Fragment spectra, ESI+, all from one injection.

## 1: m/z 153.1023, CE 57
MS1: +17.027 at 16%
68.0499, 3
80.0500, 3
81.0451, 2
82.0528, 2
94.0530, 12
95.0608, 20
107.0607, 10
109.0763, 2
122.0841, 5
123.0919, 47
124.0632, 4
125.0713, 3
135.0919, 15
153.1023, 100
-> Peaks explained: 123.0919 C7H11N2+, 95.0608 C5H7N2+. Ion formula C8H13N2O+; adduct and structure open. Eluted at 108 s.

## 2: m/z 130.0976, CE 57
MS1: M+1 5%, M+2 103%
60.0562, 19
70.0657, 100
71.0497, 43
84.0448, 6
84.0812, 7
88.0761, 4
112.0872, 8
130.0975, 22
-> C5H12N3O+; most likely C5H11N3O as [M+H]+. No structure assigned. Eluted at 116 s.
Ranked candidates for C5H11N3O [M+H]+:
0.30 4-guanidinobutanal, N=C(N)NCCCC=O
0.15 2-hydroxypyrrolidine-1-carboximidamide, N=C(N)N1CCCC1O
0.55 not listed

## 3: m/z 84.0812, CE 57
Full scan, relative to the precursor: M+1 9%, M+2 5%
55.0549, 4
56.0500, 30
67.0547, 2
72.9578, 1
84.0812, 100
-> Peaks explained: 67.0547 C5H7+, 56.0500 C3H6N+, 55.0549 C4H7+. Ion formula C5H10N+; adduct and structure open. Eluted at 111 s.
Ranked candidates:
0.14 Prolinol, OCC1CCCN1 as [M+H-H2O]+
0.10 piperidin-3-ol, OC1CCCNC1 as [M+H-H2O]+
0.05 Tetrahydropyridine, C1=CNCCC1 as [M+H]+
0.71 not listed

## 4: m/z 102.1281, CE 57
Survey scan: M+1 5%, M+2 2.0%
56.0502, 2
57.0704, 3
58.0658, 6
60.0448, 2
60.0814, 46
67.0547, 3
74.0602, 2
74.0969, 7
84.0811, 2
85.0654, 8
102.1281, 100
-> Main product ions: 74.0969 C4H12N+, 60.0814 C3H10N+. Ion formula C6H16N+; adduct and structure open. Class: Organonitrogen compounds. Eluted at 117 s.

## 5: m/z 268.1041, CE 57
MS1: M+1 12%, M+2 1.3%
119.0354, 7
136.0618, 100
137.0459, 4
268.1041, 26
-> Losses: C5H8O4 (an anhydropentose) to 136.0618. Diagnostic: 136.0618 protonated adenine. Neutral formula C10H13N5O4 ([M+H]+); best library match Adenosine, SMILES n1(C2OC(CO)C(O)C2O)cnc2c(N)ncnc21. Belongs to Purine nucleosides. Eluted at 109 s.

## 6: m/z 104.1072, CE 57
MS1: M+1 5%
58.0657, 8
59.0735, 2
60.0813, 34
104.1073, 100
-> Fragments: 60.0813 C3H10N+, 58.0657 C3H8N+. [M]+ of C5H14NO: Choline, C[N+](C)(C)CCO. Class: Organonitrogen compounds. Eluted at 114 s.
Ranked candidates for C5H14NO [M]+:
0.93 Choline, C[N+](C)(C)CCO
0.07 not listed

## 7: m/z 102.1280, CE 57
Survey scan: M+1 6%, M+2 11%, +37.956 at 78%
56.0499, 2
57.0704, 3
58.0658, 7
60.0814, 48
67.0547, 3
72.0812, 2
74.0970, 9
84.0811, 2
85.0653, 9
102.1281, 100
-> Fragment formulas: 74.0970 C4H12N+, 60.0814 C3H10N+, 58.0658 C3H8N+. Ion formula C6H16N+; adduct and structure open. Class: Organonitrogen compounds. Eluted at 113 s.

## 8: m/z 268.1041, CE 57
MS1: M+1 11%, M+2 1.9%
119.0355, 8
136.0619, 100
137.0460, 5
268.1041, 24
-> Level 2: Adenosine | C10H13N5O4 | [M+H]+ | Nc1ncnc2c1ncn2C1OC(CO)C(O)C1O. Class: Purine nucleosides. Eluted at 113 s.

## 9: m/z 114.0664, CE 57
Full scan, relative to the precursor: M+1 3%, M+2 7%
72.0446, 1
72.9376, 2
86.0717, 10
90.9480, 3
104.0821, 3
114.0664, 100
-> Fragments: 86.0717 C3H8N3+, 72.0446 C3H6NO+. Ion formula C4H8N3O+; adduct and structure open. Class: Carboxylic acids and derivatives. Possibly formed in the source. Eluted at 111 s.

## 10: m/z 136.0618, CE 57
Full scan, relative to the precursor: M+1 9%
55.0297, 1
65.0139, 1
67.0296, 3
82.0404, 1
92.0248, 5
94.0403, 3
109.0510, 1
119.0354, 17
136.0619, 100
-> Fragment formulas: 119.0354 C5H3N4+, 94.0403 C4H4N3+, 92.0248 C4H2N3+, 67.0296 C3H3N2+. Ion formula C5H6N5+; adduct and structure open. Class: Imidazopyrimidines. Possibly formed in the source. Eluted at 106 s.

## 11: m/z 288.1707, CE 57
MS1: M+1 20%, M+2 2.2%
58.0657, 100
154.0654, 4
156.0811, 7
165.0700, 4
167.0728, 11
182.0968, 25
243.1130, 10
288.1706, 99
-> Neutral losses: C2H7N (dimethylamine or ethylamine) to 243.1130. Diagnostic: 58.0657 dimethyliminium. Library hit: Zolmitriptan; C16H21N3O2; [M+H]+; CN(C)CCc1c[nH]c2ccc(CC3COC(=O)N3)cc12. Compound class: Indoles and derivatives. Eluted at 108 s.

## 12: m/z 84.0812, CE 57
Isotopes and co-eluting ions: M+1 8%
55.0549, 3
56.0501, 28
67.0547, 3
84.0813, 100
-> Ion formula C5H10N+; adduct and structure open. Eluted at 116 s.
Ranked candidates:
0.14 Prolinol, OCC1CCCN1 as [M+H-H2O]+
0.10 piperidin-3-ol, OC1CCCNC1 as [M+H-H2O]+
0.05 Tetrahydropyridine, C1=CNCCC1 as [M+H]+
0.71 not listed

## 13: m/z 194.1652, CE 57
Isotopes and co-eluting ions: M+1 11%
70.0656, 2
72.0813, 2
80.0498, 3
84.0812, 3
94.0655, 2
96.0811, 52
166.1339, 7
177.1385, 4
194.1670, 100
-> Main product ions: 177.1385 C11H17N2+, 166.1339 C9H16N3+, 96.0811 C6H10N+. Ion formula C11H20N3+; adduct and structure open. Eluted at 115 s.

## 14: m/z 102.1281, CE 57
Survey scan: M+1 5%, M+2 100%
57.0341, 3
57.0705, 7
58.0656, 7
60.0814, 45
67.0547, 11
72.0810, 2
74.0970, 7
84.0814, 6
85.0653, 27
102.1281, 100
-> Fragment formulas: 74.0970 C4H12N+, 60.0814 C3H10N+, 58.0656 C3H8N+, 57.0705 C4H9+. Ion formula C6H16N+; adduct and structure open. Class: Organonitrogen compounds. Eluted at 108 s.

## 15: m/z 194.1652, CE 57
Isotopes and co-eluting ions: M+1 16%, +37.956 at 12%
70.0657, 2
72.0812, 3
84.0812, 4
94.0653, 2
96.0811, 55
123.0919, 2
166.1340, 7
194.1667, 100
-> Fragment formulas: 166.1340 C9H16N3+, 96.0811 C6H10N+, 84.0812 C5H10N+. Ion formula C11H20N3+; adduct and structure open. Eluted at 111 s.

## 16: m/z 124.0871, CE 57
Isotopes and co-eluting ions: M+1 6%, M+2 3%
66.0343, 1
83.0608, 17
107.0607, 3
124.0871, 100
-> Main product ions: 107.0607 C6H7N2+, 83.0608 C4H7N2+, 66.0343 C4H4N+. Ion formula C6H10N3+; adduct and structure open. Eluted at 114 s.

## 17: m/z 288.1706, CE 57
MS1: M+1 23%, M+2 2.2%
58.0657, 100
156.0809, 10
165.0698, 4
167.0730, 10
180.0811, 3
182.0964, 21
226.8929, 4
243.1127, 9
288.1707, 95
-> Fragments: 243.1127 C14H15N2O2+, 182.0964 C13H12N+, 156.0809 C11H10N+, 58.0657 C3H8N+. Putatively Zolmitriptan (C16H21N3O2, [M+H]+): CN(C)CCc1c[nH]c2ccc(CC3COC(=O)N3)cc12. Belongs to Organoheterocyclic compounds > Indoles and derivatives. Eluted at 112 s.

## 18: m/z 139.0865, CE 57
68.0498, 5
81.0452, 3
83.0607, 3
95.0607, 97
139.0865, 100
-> Fragments: 95.0607 C5H7N2+, 68.0498 C4H6N+. Ion formula C7H11N2O+; adduct and structure open. Eluted at 111 s.

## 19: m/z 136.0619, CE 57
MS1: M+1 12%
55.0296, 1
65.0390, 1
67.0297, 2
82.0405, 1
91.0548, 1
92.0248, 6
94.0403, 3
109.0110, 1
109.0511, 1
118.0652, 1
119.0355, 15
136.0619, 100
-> Main product ions: 119.0355 C5H3N4+, 109.0511 C4H5N4+, 94.0403 C4H4N3+, 92.0248 C4H2N3+, 67.0297 C3H3N2+, 55.0296 C2H3N2+. Ion formula C5H6N5+; adduct and structure open. Class: Imidazopyrimidines. Eluted at 110 s.

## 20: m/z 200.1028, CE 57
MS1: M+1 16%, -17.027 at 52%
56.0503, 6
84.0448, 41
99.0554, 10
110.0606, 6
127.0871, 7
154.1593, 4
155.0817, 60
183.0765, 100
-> Peaks explained: 183.0765 C8H11N2O3+, 155.0817 C7H11N2O2+, 84.0448 C4H6NO+. Ion formula C8H14N3O3+; adduct and structure open. Class: Carboxylic acids and derivatives. Eluted at 107 s.
Ranked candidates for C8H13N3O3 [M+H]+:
0.27 3-[(2S,5S)-5-methyl-3,6-dioxopiperazin-2-yl]propanamide, CC1NC(=O)C(CCC(N)=O)NC1=O
0.73 not listed

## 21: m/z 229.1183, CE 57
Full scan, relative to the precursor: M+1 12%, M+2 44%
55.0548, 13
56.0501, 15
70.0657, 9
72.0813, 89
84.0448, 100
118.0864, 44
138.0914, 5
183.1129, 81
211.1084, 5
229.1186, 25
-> Main product ions: 84.0448 C4H6NO+, 72.0813 C4H10N+. Ion formula C10H17N2O4+; adduct and structure open. Class: Carboxylic acids and derivatives. Eluted at 111 s.

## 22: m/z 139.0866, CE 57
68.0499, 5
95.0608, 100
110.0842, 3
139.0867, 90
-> Assigned ions: 95.0608 C5H7N2+, 68.0499 C4H6N+. Ion formula C7H11N2O+; adduct and structure open. Eluted at 106 s.

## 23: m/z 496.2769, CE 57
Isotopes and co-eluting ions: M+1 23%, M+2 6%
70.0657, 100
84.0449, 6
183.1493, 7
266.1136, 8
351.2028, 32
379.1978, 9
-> Peaks explained: 379.1978 C18H27N4O5+, 351.2028 C17H27N4O4+, 266.1136 C12H16N3O4+, 70.0657 C4H8N+. C23H38N5O7+; most likely C23H37N5O7 as [M+H]+. No structure assigned. Class: Polypeptides. Eluted at 118 s.
Ranked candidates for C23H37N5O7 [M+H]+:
0.08 CCC(C)C(NC(=O)C1CCCN1C(=O)CNC(=O)C1CCC(=O)N1)C(=O)NC(C(=O)O)C(C)C (in silico)
0.06 CC(C)CC(NC(=O)C1CCCN1C(=O)CNC(=O)C1CCC(=O)N1)C(=O)NC(C(=O)O)C(C)C (in silico)
0.86 not listed

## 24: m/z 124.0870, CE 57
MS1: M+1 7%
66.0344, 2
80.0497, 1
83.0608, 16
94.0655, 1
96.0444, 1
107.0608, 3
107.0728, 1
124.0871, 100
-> Main product ions: 107.0608 C6H7N2+, 83.0608 C4H7N2+, 80.0497 C5H6N+, 66.0344 C4H4N+. Ion formula C6H10N3+; adduct and structure open. Class: Diazines. Eluted at 106 s.

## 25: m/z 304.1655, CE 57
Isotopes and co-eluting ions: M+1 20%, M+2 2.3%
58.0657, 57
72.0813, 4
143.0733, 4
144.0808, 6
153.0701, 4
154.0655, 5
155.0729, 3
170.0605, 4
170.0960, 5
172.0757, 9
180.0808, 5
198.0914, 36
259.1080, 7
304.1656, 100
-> Assigned ions: 198.0914 C13H12NO+, 172.0757 C11H10NO+, 58.0657 C3H8N+. C16H22N3O3+; most likely C16H21N3O3 as [M+H]+. No structure assigned. Class: Indoles and derivatives. Eluted at 119 s.
Ranked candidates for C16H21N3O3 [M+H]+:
0.08 CN(C)CCc1c(O)[nH]c2ccc(CC3COC(=O)N3)cc12 (in silico)
0.05 CN(C)CCc1c[nH]c2cc(O)c(CC3COC(=O)N3)cc12 (in silico)
0.04 CN(C)CCc1c[nH]c2ccc(C(O)C3COC(=O)N3)cc12
0.03 CN(C)CCc1c[nH]c2ccc(CC3COC(=O)N3)c(O)c12 (in silico)
0.80 not listed

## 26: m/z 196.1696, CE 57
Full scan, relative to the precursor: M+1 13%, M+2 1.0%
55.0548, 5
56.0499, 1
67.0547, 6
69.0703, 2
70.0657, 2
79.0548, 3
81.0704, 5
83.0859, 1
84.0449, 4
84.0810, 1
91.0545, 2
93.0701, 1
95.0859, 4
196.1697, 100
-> Fragment formulas: 95.0859 C7H11+, 81.0704 C6H9+, 67.0547 C5H7+, 55.0548 C4H7+. C12H22NO+; most likely C12H21NO as [M+H]+. No structure assigned. Eluted at 114 s.
Ranked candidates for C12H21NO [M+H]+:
0.16 5-[(E)-oct-1-enyl]pyrrolidin-2-one, CCCCCCC=CC1CCC(=O)N1
0.84 not listed

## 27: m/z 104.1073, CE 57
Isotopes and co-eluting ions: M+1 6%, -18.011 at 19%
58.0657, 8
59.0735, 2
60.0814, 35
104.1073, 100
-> Fragment formulas: 60.0814 C3H10N+, 58.0657 C3H8N+. [M]+ of C5H14NO: Choline, C[N+](C)(C)CCO. Class: Organonitrogen compounds. Eluted at 118 s.
Ranked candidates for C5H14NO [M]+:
0.93 Choline, C[N+](C)(C)CCO
0.07 not listed

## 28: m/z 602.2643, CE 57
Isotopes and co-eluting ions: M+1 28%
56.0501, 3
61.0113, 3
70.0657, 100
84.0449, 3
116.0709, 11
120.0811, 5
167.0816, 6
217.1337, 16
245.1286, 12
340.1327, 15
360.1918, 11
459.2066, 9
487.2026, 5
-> Assigned ions: 459.2066 C23H31N4O4S+, 340.1327 C15H22N3O4S+, 245.1286 C14H17N2O2+, 217.1337 C13H17N2O+, 116.0709 C5H10NO2+, 70.0657 C4H8N+. C29H40N5O7S+; most likely C29H39N5O7S as [M+H]+. No structure assigned. Class: Polypeptides. Eluted at 110 s.
Ranked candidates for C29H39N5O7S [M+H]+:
0.21 CSCCC(NC(=O)C1CCC(=O)N1)C(=O)N1CCCC1C(=O)NC(Cc1ccccc1)C(=O)N1CCCC1C(=O)O (in silico)
0.79 not listed

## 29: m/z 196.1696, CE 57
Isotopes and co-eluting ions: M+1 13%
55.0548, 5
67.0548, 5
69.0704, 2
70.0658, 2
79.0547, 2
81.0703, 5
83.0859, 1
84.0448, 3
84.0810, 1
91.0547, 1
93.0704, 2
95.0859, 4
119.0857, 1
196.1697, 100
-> Peaks explained: 95.0859 C7H11+, 84.0448 C4H6NO+, 81.0703 C6H9+, 69.0704 C5H9+, 67.0548 C5H7+, 55.0548 C4H7+. Ion formula C12H22NO+; adduct and structure open. Eluted at 110 s.

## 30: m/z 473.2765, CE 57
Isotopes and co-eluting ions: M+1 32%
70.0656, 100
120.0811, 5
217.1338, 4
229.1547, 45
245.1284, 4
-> Fragment formulas: 229.1547 C11H21N2O3+, 70.0656 C4H8N+. Ion formula C25H37N4O5+; adduct and structure open. Class: Polypeptides. Eluted at 117 s.

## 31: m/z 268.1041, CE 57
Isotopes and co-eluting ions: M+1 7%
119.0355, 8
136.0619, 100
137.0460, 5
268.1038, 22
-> Neutral losses: C5H8O4 (an anhydropentose) to 136.0619. Marker ions: 136.0619 protonated adenine. C10H13N5O4, seen as [M+H]+. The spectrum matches Adenosine, Nc1ncnc2c1ncn2C1OC(CO)C(O)C1O (MSI level 2). Belongs to Nucleosides, nucleotides, and analogues > Purine nucleosides. Eluted at 118 s.

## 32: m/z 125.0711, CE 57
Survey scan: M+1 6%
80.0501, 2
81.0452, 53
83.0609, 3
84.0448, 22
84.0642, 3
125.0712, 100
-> Fragments: 84.0448 C4H6NO+, 83.0609 C4H7N2+, 81.0452 C4H5N2+. Ion formula C6H9N2O+; adduct and structure open. Eluted at 117 s.

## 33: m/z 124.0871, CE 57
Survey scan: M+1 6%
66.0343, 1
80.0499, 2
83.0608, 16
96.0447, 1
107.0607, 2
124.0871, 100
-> Fragment formulas: 107.0607 C6H7N2+, 83.0608 C4H7N2+, 80.0499 C5H6N+. Ion formula C6H10N3+; adduct and structure open. Eluted at 110 s.

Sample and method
MS platform: Thermo Q Exactive HF hybrid Orbitrap
Preparation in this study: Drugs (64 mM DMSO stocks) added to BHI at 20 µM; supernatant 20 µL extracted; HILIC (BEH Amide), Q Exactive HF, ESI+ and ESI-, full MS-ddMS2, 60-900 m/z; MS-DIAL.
Dose: 20 µM
Medium: Brain Heart Infusion
Run type: medium control
Material: bacterial growth medium
Treatment: Zolmitriptan
Project: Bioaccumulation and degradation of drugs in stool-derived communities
